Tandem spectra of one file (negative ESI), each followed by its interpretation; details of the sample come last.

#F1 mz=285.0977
[59.0140,100] <C2H3O2->
[87.0090,64] <C3H3O3->
[121.0290,82] <C7H5O2->
[213.0326,49]
Result: The ion is C13H17O7-. Observed at 5.9 min. CE 30.

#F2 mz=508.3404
[61.9884,3]
[196.0383,12] <C5H11NO5P->
[311.2957,100] <C20H39O2->
[508.3416,17] <precursor>
Result: lysophosphatidylethanolamine; LPE 20:0; C25H52NO7P; [M-H]-. Observed at 5.1 min. CE 30.

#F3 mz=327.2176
[59.0138,100] <C2H3O2->
[74.9484,34]
[87.0088,61] <C3H3O3->
[245.1063,37]
Result: The ion is C18H31O5-. Observed at 5.8 min. CE 30.

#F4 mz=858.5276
[168.0431,8] <C4H11NO4P->
[203.1806,3]
[224.0695,5] <C7H15NO5P->
[231.2121,6] <C17H27->
[257.2273,15] <C19H29->
[275.2016,100] <C18H27O2->
[276.2060,4]
[301.2173,75] <C20H29O2->
[302.2212,3]
[500.2772,7] <C25H43NO7P->
[526.2924,5] <C27H45NO7P->
[784.4926,20] <C45H71NO8P->
Result: Lipid: PC 18:4_20:5 (C46H74NO8P, [M+CH3COO]-). Observed at 6.1 min. CE 30.

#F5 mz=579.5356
[61.9881,23]
[122.0680,14]
[192.0789,13]
[283.2647,84] <C18H35O2->
[295.2639,100] <C19H35O2->
[316.3450,12]
[321.8558,15]
[448.4519,11]
Result: The ion is C37H71O4-. Observed at 5.8 min. CE 30.

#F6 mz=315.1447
[59.0139,100] <C2H3O2->
[87.0090,26] <C3H3O3->
[87.0451,17] <C4H7O2->
[110.1201,14]
[113.0608,13] <C6H9O2->
[115.9138,11]
[126.9737,11]
[160.8931,12]
[196.1826,13]
[261.1866,12]
[315.1433,28] <precursor>
Result: The ion is C15H23O7-. Observed at 5.8 min. CE 30.

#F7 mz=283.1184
[83.0505,92] <C5H7O->
[99.0449,100] <C5H7O2->
Result: The ion is C14H19O6-. Observed at 5.0 min. CE 30.

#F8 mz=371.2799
[54.9599,24]
[59.0137,100] <C2H3O2->
[87.0085,30] <C3H3O3->
[143.1707,20]
[179.0090,21]
Result: The ion is C21H39O5-. Observed at 5.4 min. CE 30.

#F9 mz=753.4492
[110.9852,8]
[167.0114,6] <C4H8O5P->
[203.1806,5] <C15H23->
[257.2275,23] <C19H29->
[301.2174,100] <C20H29O2->
[302.2209,6]
[469.2361,7] <C24H38O7P->
Result: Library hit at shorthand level: *OCC(COP(=O)(O)OC)O* with * = 2 chains, 40:10 in total | C44H67O8P | [M-H]-. Only the total of carbons and double bonds is known. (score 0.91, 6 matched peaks). Observed at 6.0 min. CE 30.

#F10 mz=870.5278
[107.0855,3]
[126.1605,4]
[168.0440,12] <C4H11NO4P->
[213.1739,4]
[224.0696,8] <C7H15NO5P->
[243.2133,22]
[257.2279,19] <C19H29->
[287.2020,100] <C19H27O2->
[288.2058,5]
[301.2177,91] <C20H29O2->
[302.2219,4]
[342.1792,4]
[363.7303,4]
[512.2817,9]
[526.2930,7] <C27H45NO7P->
[699.1203,3]
[796.4917,18] <C46H71NO8P->
[797.4988,4]
Result: Lipid: PC 19:5_20:5 (C47H74NO8P, [M+CH3COO]-). Observed at 6.0 min. CE 30.

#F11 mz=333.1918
[57.0347,29] <C3H5O->
[59.0138,100] <C2H3O2->
[87.0091,34] <C3H3O3->
[113.0608,28] <C6H9O2->
[169.0404,20]
[333.1959,32]
Result: The ion is C16H29O7-. Another ion of the same compound would help confirm this. Observed at 5.2 min. CE 30.

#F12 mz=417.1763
[59.0138,100] <C2H3O2->
[87.0085,11] <C3H3O3->
[91.0955,9]
[143.0723,9] <C7H11O3->
[339.8490,9]
Result: The ion is C19H29O10-. Observed at 5.7 min. CE 30.

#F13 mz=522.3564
[61.9885,7]
[196.0387,11] <C5H11NO5P->
[325.3112,100] <C21H41O2->
[326.3170,5]
[476.3154,3]
[522.3574,21] <precursor>
Result: Lipid: LPE 21:0 (C26H54NO7P, [M-H]-). Branching and the place of the chain on the backbone are not determined. Observed at 5.7 min. CE 30.

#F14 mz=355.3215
[59.0139,4] <C2H3O2->
[132.0611,3]
[309.3156,14] <C21H41O->
[355.3227,100] <precursor>
Result: The ion is C22H43O3-. Observed at 5.6 min. CE 30.

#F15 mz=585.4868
[202.1341,7]
[229.9722,8]
[255.2274,7]
[281.2487,100] <C18H33O2->
[336.2530,8]
[585.4852,31] <precursor>
Result: The ion is C36H66NaO4-. Another ion of the same compound would help confirm this. Observed at 5.0 min. CE 30.

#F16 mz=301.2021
[57.0353,24] <C3H5O->
[59.0138,100] <C2H3O2->
[87.0449,23] <C4H7O2->
[292.2913,22]
[301.2061,29]
Result: The ion is C16H29O5-. Observed at 5.5 min. CE 30.

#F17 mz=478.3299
[59.0140,6] <C2H3O2->
[61.9885,10]
[140.0121,13] <C2H7NO4P->
[146.0630,6]
[171.0841,6]
[196.0388,24] <C5H11NO5P->
[281.2855,7] <C19H37O->
[288.7253,6]
[314.2274,7]
[478.3309,100] <precursor>
Result: The ion is C24H49NO6P-. Observed at 5.0 min. CE 30.

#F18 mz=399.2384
[59.0139,100] <C2H3O2->
[113.0616,50] <C6H9O2->
[132.1538,51]
[262.7361,50]
Result: The ion is C21H35O7-. Observed at 5.8 min. CE 30.

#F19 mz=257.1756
[57.0346,68] <C3H5O->
[87.0089,100] <C3H3O3->
[153.0914,78] <C9H13O2->
[176.8773,45]
[213.1138,60] <C11H17O4->
[225.1474,47]
[257.1740,77] <precursor>
Result: The ion is C14H25O4-. Observed at 5.9 min. CE 30.

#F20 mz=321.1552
[59.0139,100] <C2H3O2->
[113.0615,54] <C6H9O2->
[175.9580,30]
[177.2186,29]
Result: The ion is C14H25O8-. Observed at 6.1 min. CE 30.

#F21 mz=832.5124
[97.9286,3]
[136.0345,4]
[168.0432,8] <C4H11NO4P->
[224.0692,6] <C7H15NO5P->
[249.1861,100] <C16H25O2->
[257.2281,17] <C19H29->
[275.2018,11] <C18H27O2->
[301.2173,82] <C20H29O2->
[302.2206,4]
[474.2615,8] <C23H41NO7P->
[758.4771,17] <C43H69NO8P->
[759.4816,4]
Result: PC 16:3_20:5, C44H72NO8P, [M+CH3COO]-; phosphatidylcholine by its class-specific fragments. Double-bond positions are not determined. Observed at 5.7 min. CE 30.

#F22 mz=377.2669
[59.0138,9] <C2H3O2->
[295.2643,100] <C19H35O2->
[377.2675,13] <precursor>
Result: The ion is C21H38NaO4-. Another ion of the same compound would help confirm this. Observed at 5.8 min. CE 30.

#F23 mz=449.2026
[59.0139,100] <C2H3O2->
[97.0661,53] <C6H9O->
[122.9016,48]
[171.0445,36] <C11H7O2->
Result: The ion is C20H33O11-. Another ion of the same compound would help confirm this. Observed at 6.1 min. CE 30.

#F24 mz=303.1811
[59.0138,100] <C2H3O2->
[82.1107,17]
[87.0087,36] <C3H3O3->
[113.0615,26] <C6H9O2->
Result: The ion is C15H27O6-. Observed at 6.0 min. CE 30.

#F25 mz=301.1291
[57.0176,20]
[57.0347,25] <C3H5O->
[59.0139,100] <C2H3O2->
[87.0090,37] <C3H3O3->
[87.9506,21]
[96.9500,18]
[97.0654,25] <C6H9O->
[301.1282,34] <precursor>
Result: The ion is C14H21O7-. Observed at 5.2 min. CE 30.

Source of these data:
Species: Caenorhabditis elegans
MS platform: Thermo Orbitrap ID-X Tribrid
Method: negative mode lipidomics, C18
Medium: NGM plates with OP50, 51 mM NaCl
Time: day 1 adult
Material: whole worms (day 1 adults)
Genotype: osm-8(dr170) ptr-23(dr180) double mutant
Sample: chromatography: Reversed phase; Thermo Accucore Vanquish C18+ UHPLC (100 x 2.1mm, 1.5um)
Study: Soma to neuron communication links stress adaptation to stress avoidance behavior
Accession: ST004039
